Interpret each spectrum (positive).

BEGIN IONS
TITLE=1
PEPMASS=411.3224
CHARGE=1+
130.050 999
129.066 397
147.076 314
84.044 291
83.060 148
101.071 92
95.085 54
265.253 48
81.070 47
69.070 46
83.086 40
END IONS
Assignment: Main product ions: 130.050 C5H8NO3+, 129.066 C5H9N2O2+. Likely formula C23H42N2O4 ([M+H]+, ion C23H43N2O4+). Class: Carboxylic acids and derivatives. RT = 6.9 min

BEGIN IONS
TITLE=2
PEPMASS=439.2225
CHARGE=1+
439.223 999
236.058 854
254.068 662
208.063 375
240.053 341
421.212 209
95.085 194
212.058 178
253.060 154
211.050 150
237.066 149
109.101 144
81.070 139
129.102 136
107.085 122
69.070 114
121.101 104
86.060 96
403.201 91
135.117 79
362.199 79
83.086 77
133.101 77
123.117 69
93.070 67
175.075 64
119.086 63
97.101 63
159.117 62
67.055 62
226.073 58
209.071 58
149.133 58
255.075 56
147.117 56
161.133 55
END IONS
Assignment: Fragments: 421.212 C25H29N2O4+, 253.060 C14H9N2O3+, 237.066 C14H9N2O2+, 211.050 C12H7N2O2+, 109.101 C8H13+, 95.085 C7H11+. Likely formula C25H30N2O5 ([M+H]+, ion C25H31N2O5+). Class: Diazanaphthalenes. RT = 7.0 min.
Structure candidates for C25H30N2O5 [M+H]+, most likely first: COC(=O)C(CCCCCC(C)C)C(O)c1cccc2nc3c(C(=O)O)cccc3nc12 (in silico) (6%); CCCCCCCCC(C(=O)OC)C(O)c1cccc2nc3c(C(=O)O)cccc3nc12 (in silico) (6%); CCC(C)CCCCC(C(=O)OC)C(O)c1cccc2nc3c(C(=O)O)cccc3nc12 (in silico) (3%); not listed (85%)

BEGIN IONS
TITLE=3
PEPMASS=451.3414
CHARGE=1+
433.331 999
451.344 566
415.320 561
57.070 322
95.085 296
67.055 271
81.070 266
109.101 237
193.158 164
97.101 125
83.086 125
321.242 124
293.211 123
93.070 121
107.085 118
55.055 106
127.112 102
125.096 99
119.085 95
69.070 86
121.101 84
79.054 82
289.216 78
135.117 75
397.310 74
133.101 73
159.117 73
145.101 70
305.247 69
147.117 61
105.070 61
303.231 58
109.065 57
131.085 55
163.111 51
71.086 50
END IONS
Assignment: Main product ions: 433.331 C27H45O4+, 415.320 C27H43O3+, 95.085 C7H11+, 81.070 C6H9+, 67.055 C5H7+, 57.070 C4H9+. Composition C27H47O5+; not identified further. RT = 7.0 min

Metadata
Source given for the study: environmental samples
Instrument: Q Exactive
This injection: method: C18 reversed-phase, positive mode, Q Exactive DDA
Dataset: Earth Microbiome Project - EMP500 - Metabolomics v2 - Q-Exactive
